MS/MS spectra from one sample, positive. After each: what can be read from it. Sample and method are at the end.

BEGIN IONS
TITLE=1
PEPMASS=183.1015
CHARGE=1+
81.0699 65 C6H9+
93.0699 81 C7H9+ (loss of C3H6O3)
95.0491 42
95.0855 213 C7H11+ (loss of C3H4O3)
105.0335 278
105.0699 157 C8H9+ (loss of C2H6O3)
109.0648 77 C7H9O+ (loss of C3H6O2)
109.1012 129 C8H13+ (loss of C2H2O3)
119.0855 301 C9H11+ (loss of CH2O2 + H2O)
121.1012 40
123.0804 377 C8H11O+ (loss of C2H4O2)
123.1168 70
137.0961 999 C9H13O+ (loss of CH2O2)
147.0804 116 C10H11O+ (loss of 2 H2O)
151.0754 102 C9H11O2+ (loss of CH4O)
155.1066 246
165.0910 874 C10H13O2+ (loss of H2O)
183.1016 720 C10H15O3+ (precursor)
END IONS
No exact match. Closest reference: 3,4-Dimethyl-5-pentyl-2-furanpropanoic acid, CCCCCc1oc(CCC(=O)O)c(C)c1C ([M+H]+ 239.1642), shifted by -56.0626 (-C4H8). Ion C10H15O3+, neutral C10H14O3. The link is tentative. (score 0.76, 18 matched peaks). RT = 880 s

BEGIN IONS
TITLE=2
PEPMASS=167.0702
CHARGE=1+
55.0181 117 C3H3O+
83.0855 121 C6H11+ (loss of C3O3)
93.0699 126 C7H9+ (loss of C2H2O3)
111.0804 391 C7H11O+ (loss of C2O2)
121.0648 59 C8H9O+ (loss of CH2O2)
139.0754 999 C8H11O2+ (loss of CO)
167.0703 296 C9H11O3+ (precursor)
END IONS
Ion formula C9H11O3+; adduct and structure open. Confidence 1.00. RT = 862 s

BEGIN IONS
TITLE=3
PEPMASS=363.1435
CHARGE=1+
197.0962 252 C14H13O+
215.1067 279 C14H15O2+
229.1227 282 C15H17O2+
239.1068 247 C16H15O2+
243.1016 285 C15H15O3+
257.1169 343 C16H17O3+
257.1534 236 C17H21O2+
271.0955 232
271.1328 300 C17H19O3+ (loss of C2H4O4)
285.1125 383 C17H17O4+ (loss of C2H6O3)
285.1480 262 C18H21O3+ (loss of CH2O4)
299.1279 374 C18H19O4+ (loss of CH2O2 + H2O)
299.1641 319
303.1199 351
303.1577 222
317.1382 532 C18H21O5+ (loss of CH2O2)
317.1737 277
327.1591 279
331.1186 248 C18H19O6+ (loss of CH4O)
345.1329 581 C19H21O6+ (loss of H2O)
345.1695 506
363.1440 999 C19H23O7+ (precursor)
END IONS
Ion formula C19H23O7+; adduct and structure open. Confidence 1.00. RT = 857 s

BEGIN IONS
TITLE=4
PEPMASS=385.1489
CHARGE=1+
191.1067 396 C12H15O2+
201.0909 447 C13H13O2+
203.1069 428 C13H15O2+
205.0859 471 C12H13O3+
215.1069 488 C14H15O2+
219.1016 508 C13H15O3+
229.0860 457
233.1175 482 C14H17O3+
247.0969 684 C14H15O4+
257.0805 436 C15H13O4+
261.1125 741 C15H17O4+
265.1071 440 C14H17O5+
275.0917 691 C15H15O5+
279.1228 556 C15H19O5+
289.1068 750 C16H17O5+ (loss of C2H8O4)
289.1430 518 C17H21O4+ (loss of CH4O5)
293.1018 645 C15H17O6+ (loss of C3H8O3)
307.1170 999 C16H19O6+ (loss of C2H6O3)
321.1321 412
335.1121 671 C17H19O7+ (loss of CH6O2)
335.1481 430
367.1353 485
END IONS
Likely formula C18H24O9 ([M+H]+, ion C18H25O9+). Confidence 0.97. RT = 854 s

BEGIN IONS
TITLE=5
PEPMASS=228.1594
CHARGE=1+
149.0598 42
168.1020 62 C9H14NO2+ (loss of C3H8O)
178.1227 289 C11H16NO+ (loss of CH6O2)
193.1224 43 C12H17O2+ (loss of H2O + NH3)
196.1333 999 C11H18NO2+ (loss of CH4O)
211.1327 52 C12H19O3+ (loss of NH3)
228.1595 91 C12H22NO3+ (precursor)
END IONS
Ion formula C12H22NO3+; adduct and structure open. Confidence 1.00. RT = 843 s

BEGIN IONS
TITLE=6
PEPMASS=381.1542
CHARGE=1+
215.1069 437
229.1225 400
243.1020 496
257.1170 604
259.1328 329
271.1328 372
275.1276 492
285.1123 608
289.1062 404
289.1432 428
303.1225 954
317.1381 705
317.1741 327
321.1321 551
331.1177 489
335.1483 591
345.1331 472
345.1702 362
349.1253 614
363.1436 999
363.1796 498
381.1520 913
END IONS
Unassigned. RT = 848 s

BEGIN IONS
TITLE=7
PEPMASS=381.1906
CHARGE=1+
201.0913 397 C13H13O2+
215.1068 414 C14H15O2+
229.1225 545 C15H17O2+
243.1022 551
257.1173 579
261.1127 524 C15H17O4+
275.1278 619 C16H19O4+
285.1124 471 C17H17O4+ (loss of C3H12O3)
285.1484 418 C18H21O3+ (loss of C2H8O4)
289.1068 492
289.1430 480 C17H21O4+ (loss of C3H8O3)
303.1227 999 C17H19O5+ (loss of C3H10O2)
303.1587 520 C18H23O4+ (loss of C2H6O3)
317.1385 710 C18H21O5+ (loss of C2H8O2)
321.1331 805 C17H21O6+ (loss of C3H8O)
331.1176 497
331.1538 403 C19H23O5+ (loss of CH6O2)
335.1482 521 C18H23O6+ (loss of C2H6O)
349.1269 649
363.1433 872
363.1805 662 C20H27O6+ (loss of H2O)
381.1909 534 C20H29O7+ (precursor)
END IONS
Likely formula C20H28O7 ([M+H]+, ion C20H29O7+). Confidence 0.95. RT = 890 s

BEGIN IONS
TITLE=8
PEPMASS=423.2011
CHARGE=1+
229.1223 461 C15H17O2+
257.1178 496 C16H17O3+
285.1122 673
285.1492 420 C18H21O3+
299.1281 628
313.1077 454
313.1432 558 C19H21O4+
317.1382 604 C18H21O5+
327.1229 610 C19H19O5+ (loss of C3H12O3)
327.1583 509 C20H23O4+ (loss of C2H8O4)
331.1171 479
331.1526 490
345.1337 999 C19H21O6+ (loss of C3H10O2)
359.1479 595
359.1853 421 C21H27O5+ (loss of CH2O2 + H2O)
363.1430 655 C19H23O7+ (loss of C3H8O)
373.1285 686
377.1595 659 C20H25O7+ (loss of C2H6O)
387.1792 453
391.1385 623
405.1542 924
405.1908 533 C22H29O7+ (loss of H2O)
END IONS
Likely formula C22H30O8 ([M+H]+, ion C22H31O8+). Confidence 0.92. RT = 873 s

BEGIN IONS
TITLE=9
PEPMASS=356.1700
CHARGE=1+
58.0654 80 C3H8N+
91.0573 60
162.0914 294 C10H12NO+
190.0863 125 C11H12NO2+
194.1176 243 C11H16NO2+
222.1124 526 C12H16NO3+
236.1278 184 C13H18NO3+
250.1074 53 C13H16NO4+
254.1386 732 C13H20NO4+
261.1121 82 C15H17O4+ (loss of C2H9NO3)
264.1222 181 C14H18NO4+ (loss of C3H8O3)
279.1225 58 C15H19O5+ (loss of C2H7NO2)
286.0098 56
292.1187 51 C15H18NO5+ (loss of C2H8O2)
293.1390 69 C16H21O5+ (loss of CH5NO2)
296.1492 999 C15H22NO5+ (loss of C2H4O2)
307.1173 63 C16H19O6+ (loss of CH7NO)
321.1340 103 C17H21O6+ (loss of H2O + NH3)
324.1445 211 C16H22NO6+ (loss of CH4O)
324.2528 55
339.1436 149 C17H23O7+ (loss of NH3)
356.1680 95 C17H26NO7+ (precursor)
END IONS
Ion formula C17H26NO7+; adduct and structure open. Confidence 0.96. RT = 860 s

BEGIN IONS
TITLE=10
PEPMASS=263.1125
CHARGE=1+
129.0182 68 C5H5O4+
133.0495 119 C5H9O4+
143.0340 204 C6H7O4+
149.0598 53 C9H9O2+
157.0496 999 C7H9O4+
175.0753 60
175.1117 48
189.0760 62 C8H13O5+ (loss of C3H6O2)
189.0909 69
203.0706 76
203.1066 88
217.0862 54
217.1224 77
245.1172 82
245.1537 45
263.1103 230 C11H19O7+ (precursor)
END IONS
Likely formula C11H18O7 ([M+H]+, ion C11H19O7+). Class: Carboxylic acids and derivatives. Confidence 1.00. RT = 831 s

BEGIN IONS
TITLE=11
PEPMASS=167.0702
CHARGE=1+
79.0542 34 C6H7+ (loss of C3H4O3)
81.0699 22 C6H9+ (loss of C3H2O3)
93.0699 63 C7H9+ (loss of C2H2O3)
95.0856 25 C7H11+ (loss of C2O3)
97.0649 30 C6H9O+ (loss of C3H2O2)
107.0491 157 C7H7O+ (loss of C2H4O2)
107.0855 124
109.0648 41 C7H9O+ (loss of C2H2O2)
111.0441 23 C6H7O2+ (loss of C3H4O)
111.0804 26 C7H11O+ (loss of C2O2)
121.0648 92 C8H9O+ (loss of CH2O2)
121.1012 136
123.0803 22 C8H11O+ (loss of CO2)
125.0598 35 C7H9O2+ (loss of C2H2O)
125.0962 35
135.0441 49 C8H7O2+ (loss of CH4O)
139.0754 146 C8H11O2+ (loss of CO)
139.1118 54
149.0598 32 C9H9O2+ (loss of H2O)
149.0961 73
149.1325 24
167.0703 999 C9H11O3+ (precursor)
END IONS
Ion formula C9H11O3+; adduct and structure open. Confidence 0.94. RT = 839 s

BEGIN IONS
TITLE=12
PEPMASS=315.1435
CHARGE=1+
107.0491 341 C7H7O+
111.0442 108 C6H7O2+
115.0390 102 C5H7O3+
135.0440 143 C8H7O2+
153.0547 400 C8H9O3+
163.0754 132 C10H11O2+
167.0703 999 C9H11O3+
177.0910 119 C11H13O2+
181.0859 80 C10H13O3+
191.0703 261
191.1069 88 C12H15O2+
205.0862 145 C12H13O3+
219.1017 111 C13H15O3+ (loss of C2H8O4)
223.0966 195 C12H15O4+ (loss of C3H8O3)
233.0810 98 C13H13O4+ (loss of C2H10O3)
237.1125 153 C13H17O4+ (loss of C2H6O3)
241.1224 75
251.0921 117 C13H15O5+ (loss of C2H8O2)
255.0997 82
255.1227 105 C13H19O5+ (loss of C2H4O2)
265.1074 252 C14H17O5+ (loss of CH6O2)
283.1198 82
END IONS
Ion formula C15H23O7+; adduct and structure open. Confidence 0.95. RT = 825 s

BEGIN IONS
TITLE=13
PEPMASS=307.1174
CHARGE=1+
159.0805 190 C11H11O+
159.1170 212 C12H15+
173.0960 223 C12H13O+
187.1118 206 C13H15O+
201.0909 312 C13H13O2+
201.1273 186 C14H17O+
215.1069 246 C14H15O2+ (loss of C2H4O4)
217.0496 999 C12H9O4+ (loss of C4H10O2)
219.1017 205 C13H15O3+ (loss of C3H4O3)
229.0860 255 C14H13O3+ (loss of C2H6O3)
229.1224 307 C15H17O2+ (loss of CH2O4)
233.1173 193 C14H17O3+ (loss of C2H2O3)
243.1383 233
247.0964 321 C14H15O4+ (loss of C2H4O2)
247.1330 326
261.1125 234 C15H17O4+ (loss of CH2O2)
261.1484 285
275.0909 189 C15H15O5+ (loss of CH4O)
275.1272 251
289.1070 785 C16H17O5+ (loss of H2O)
289.1432 455
307.1170 882 C16H19O6+ (precursor)
END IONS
Ion formula C16H19O6+; adduct and structure open. Confidence 0.99. RT = 896 s

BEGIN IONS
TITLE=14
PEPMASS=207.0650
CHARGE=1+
105.0699 55 C8H9+
109.0648 48 C7H9O+ (loss of C4H2O3)
119.0856 106 C9H11+ (loss of C2O4)
131.0492 77 C9H7O+ (loss of C2H4O3)
133.0284 904 C8H5O2+ (loss of C3H6O2)
133.1012 90
137.0961 62
147.0805 150
147.1169 72
149.0962 49
161.0961 166
161.1325 51
165.0911 117
175.0390 860 C10H7O3+ (loss of CH4O)
175.1117 52
179.0703 53 C10H11O3+ (loss of CO)
179.1066 198
189.0547 116 C11H9O3+ (loss of H2O)
189.0910 125
189.1275 76
193.0496 999 C10H9O4+ (loss of CH2)
207.0653 429 C11H11O4+ (precursor)
END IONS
Likely formula C11H10O4 ([M+H]+, ion C11H11O4+). Confidence 0.97. RT = 838 s.
Possible structures for C11H10O4 [M+H]+ (probability): methyl 2-(3-oxo-1H-2-benzofuran-1-yl)acetate, COC(=O)CC1OC(=O)c2ccccc21 0.12; something else 0.88

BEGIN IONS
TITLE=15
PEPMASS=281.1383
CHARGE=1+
147.0805 232 C10H11O+
151.0754 185 C9H11O2+
161.0961 267 C11H13O+
175.0756 293 C11H11O2+
175.1119 360 C12H15O+
177.0910 208 C11H13O2+
189.0912 253 C12H13O2+ (loss of C3H8O3)
193.0861 228 C11H13O3+ (loss of C4H8O2)
203.0706 288 C12H11O3+ (loss of C3H10O2)
203.1068 468 C13H15O2+ (loss of C2H6O3)
207.1018 247 C12H15O3+ (loss of C3H6O2)
217.1225 366 C14H17O2+ (loss of CH2O2 + H2O)
221.0812 440 C12H13O4+ (loss of C3H8O)
221.1176 429 C13H17O3+ (loss of C2H4O2)
235.0965 243 C13H15O4+ (loss of C2H6O)
235.1331 653 C14H19O3+ (loss of CH2O2)
239.1279 395 C13H19O4+ (loss of C2H2O)
245.1175 250 C15H17O3+ (loss of 2 H2O)
249.0757 232
249.1114 244 C14H17O4+ (loss of CH4O)
263.1276 680 C15H19O4+ (loss of H2O)
281.1380 999 C15H21O5+ (precursor)
END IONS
Ion formula C15H21O5+; adduct and structure open. Confidence 1.00. RT = 822 s

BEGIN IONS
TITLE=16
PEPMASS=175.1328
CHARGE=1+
55.0545 265 C4H7+
67.0544 49 C5H7+
69.0336 53 C4H5O+
69.0699 60 C5H9+
79.0542 105 C6H7+ (loss of C3H12O3)
81.0699 84 C6H9+ (loss of C3H10O3)
83.0492 43 C5H7O+ (loss of C4H12O2)
83.0855 308 C6H11+ (loss of C3H8O3)
97.1012 999 C7H13+ (loss of C2H6O3)
107.0855 243 C8H11+ (loss of CH8O3)
111.0440 155
115.0754 130 C6H11O2+ (loss of C3H8O)
125.0961 984 C8H13O+ (loss of CH6O2)
129.0545 44
143.0704 96
143.1067 127 C8H15O2+ (loss of CH4O)
END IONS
Likely formula C9H18O3 ([M+H]+, ion C9H19O3+). Confidence 0.98. RT = 861 s.
Possible structures for C9H18O3 [M+H]+ (probability): Methyl 8-hydroxyoctanoate, COC(=O)CCCCCCCO 0.36; CCCCCC(O)CC(=O)OC 0.03; something else 0.61

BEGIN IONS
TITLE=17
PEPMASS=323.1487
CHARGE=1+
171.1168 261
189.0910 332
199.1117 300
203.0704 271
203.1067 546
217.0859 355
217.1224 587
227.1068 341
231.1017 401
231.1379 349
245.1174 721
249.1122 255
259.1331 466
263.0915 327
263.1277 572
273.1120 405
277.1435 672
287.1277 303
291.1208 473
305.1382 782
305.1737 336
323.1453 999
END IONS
No confident match or formula. RT = 882 s

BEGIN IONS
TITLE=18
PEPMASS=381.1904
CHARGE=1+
201.0912 417 C13H13O2+
215.1066 480 C14H15O2+
229.1224 545 C15H17O2+
243.1017 540
257.1176 631
261.1125 449 C15H17O4+
271.0966 423
275.1280 657 C16H19O4+
285.1121 534 C17H17O4+ (loss of C3H12O3)
289.1068 530
289.1429 402 C17H21O4+ (loss of C3H8O3)
303.1229 999 C17H19O5+ (loss of C3H10O2)
317.1380 666 C18H21O5+ (loss of C2H8O2)
321.1324 592
331.1178 703
331.1539 404 C19H23O5+ (loss of CH6O2)
335.1479 697
345.1330 419
345.1695 460 C20H25O5+ (loss of 2 H2O)
349.1269 746
363.1429 960
363.1803 492 C20H27O6+ (loss of H2O)
END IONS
Likely formula C20H28O7 ([M+H]+, ion C20H29O7+). Confidence 0.95. RT = 869 s

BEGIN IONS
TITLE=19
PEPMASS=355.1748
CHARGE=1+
91.0574 493
189.0911 549 C12H13O2+
203.1067 463 C13H15O2+
217.0863 489
231.1016 748
235.0967 471 C13H15O4+
245.0809 385
245.1171 430 C15H17O3+
249.1121 564 C14H17O4+
259.0967 590 C15H15O4+ (loss of C3H12O3)
259.1331 368 C16H19O3+ (loss of C2H8O4)
263.0914 471
263.1277 461 C15H19O4+ (loss of C3H8O3)
277.1073 999 C15H17O5+ (loss of C3H10O2)
285.0099 527
291.1224 655 C16H19O5+ (loss of C2H8O2)
291.1592 355 C17H23O4+ (loss of CH2O2 + H2O)
295.1174 617 C15H19O6+ (loss of C3H8O)
305.1020 629
309.1322 560
323.1104 656
337.1274 724
END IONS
Likely formula C18H26O7 ([M+H]+, ion C18H27O7+). Confidence 0.90. RT = 831 s

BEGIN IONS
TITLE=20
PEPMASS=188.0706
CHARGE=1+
142.1307 32
146.0601 671 C9H8NO+ (loss of C2H2O)
174.0551 461 C10H8NO2+ (loss of CH2)
188.0707 999 C11H10NO2+ (precursor)
END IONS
Ion formula C11H10NO2+; adduct and structure open. Confidence 1.00. RT = 890 s

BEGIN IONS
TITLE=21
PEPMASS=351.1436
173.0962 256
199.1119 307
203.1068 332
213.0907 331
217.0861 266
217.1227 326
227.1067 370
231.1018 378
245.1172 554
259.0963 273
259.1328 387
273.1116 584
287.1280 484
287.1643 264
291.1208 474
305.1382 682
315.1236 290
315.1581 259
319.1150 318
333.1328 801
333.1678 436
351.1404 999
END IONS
No confident match or formula. RT = 837 s

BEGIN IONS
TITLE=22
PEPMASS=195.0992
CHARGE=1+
89.0597 158 C4H9O2+
93.0699 188 C7H9+
95.0856 128 C7H11+
107.0856 391 C8H11+ (loss of CH5NaO3)
119.0855 130 C9H11+ (loss of H5NaO3)
121.0649 330 C8H9O+ (loss of CH7NaO2)
121.1011 215 C9H13+ (loss of H3NaO3)
135.0805 889 C9H11O+ (loss of H5NaO2)
135.1169 271
137.0962 273 C9H13O+ (loss of H3NaO2)
149.0961 180
149.1325 101
153.0547 181
153.0910 147 C9H13O2+ (loss of H3NaO)
159.1169 162
163.0390 327
163.0754 452
167.1064 112
177.0913 175
177.1274 276
177.1637 173
195.1007 999 C9H16NaO3+ (precursor)
END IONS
Likely formula C9H16O3 ([M+Na]+, ion C9H16NaO3+). This ion alone may not settle the call. Confidence 0.91. RT = 878 s

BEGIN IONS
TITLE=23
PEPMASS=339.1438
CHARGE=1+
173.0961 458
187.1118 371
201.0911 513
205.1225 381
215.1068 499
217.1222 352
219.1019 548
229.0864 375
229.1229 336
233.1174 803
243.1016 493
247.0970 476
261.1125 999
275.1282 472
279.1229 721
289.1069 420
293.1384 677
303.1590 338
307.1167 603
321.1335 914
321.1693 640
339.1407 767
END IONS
No confident match or formula. RT = 871 s

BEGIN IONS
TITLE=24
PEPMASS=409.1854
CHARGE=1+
229.1223 543 C15H17O2+
243.1016 532 C15H15O3+
257.1174 512 C16H17O3+
271.0967 496
285.1123 682
285.1488 560 C18H21O3+
289.1070 563 C16H17O5+
303.1229 598 C17H19O5+
313.1433 622 C19H21O4+ (loss of C2H8O4)
317.1374 565
331.1176 999 C18H19O6+ (loss of C3H10O2)
331.1531 776
345.1324 595
345.1689 648 C20H25O5+ (loss of CH2O2 + H2O)
349.1271 688
359.1485 528 C20H23O6+ (loss of CH6O2)
363.1432 676 C19H23O7+ (loss of C2H6O)
373.1644 642 C21H25O6+ (loss of 2 H2O)
377.1207 621
391.1381 892
391.1740 773
409.1858 775 C21H29O8+ (precursor)
END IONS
Likely formula C21H28O8 ([M+H]+, ion C21H29O8+). Confidence 0.92. RT = 865 s

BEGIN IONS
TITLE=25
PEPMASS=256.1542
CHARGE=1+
85.0284 101 C4H5O2+
95.0856 54 C7H11+
97.0648 62 C6H9O+
125.0961 264 C8H13O+
137.0961 175 C9H13O+
139.0754 245 C8H11O2+
153.0909 70 C9H13O2+
155.1068 76 C9H15O2+
161.0961 90 C11H13O+ (loss of C2H9NO3)
163.0754 130 C10H11O2+ (loss of C3H11NO2)
179.1068 214 C11H15O2+ (loss of C2H7NO2)
181.0860 69 C10H13O3+ (loss of C3H9NO)
196.1057 55
196.1332 93 C11H18NO2+ (loss of C2H4O2)
197.1173 188 C11H17O3+ (loss of C2H5NO)
203.1067 72 C13H15O2+ (loss of 2 H2O + NH3)
220.1414 62
221.1173 353 C13H17O3+ (loss of H2O + NH3)
224.1010 97
224.1279 90 C12H18NO3+ (loss of CH4O)
239.1278 999 C13H19O4+ (loss of NH3)
256.1545 64 C13H22NO4+ (precursor)
END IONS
Ion formula C13H22NO4+; adduct and structure open. Confidence 1.00. RT = 855 s

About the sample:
Listed for the study as a whole: Synechococcus, environmental samples
Acquired on: Q Exactive HF
Preparation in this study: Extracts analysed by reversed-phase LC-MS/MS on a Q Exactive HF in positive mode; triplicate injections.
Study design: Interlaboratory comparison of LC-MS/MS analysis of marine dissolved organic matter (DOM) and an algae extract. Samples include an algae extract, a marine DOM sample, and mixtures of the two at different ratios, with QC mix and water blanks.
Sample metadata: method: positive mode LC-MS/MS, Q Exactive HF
Title: DOM Interlab-LCMS 2021 - Lab24
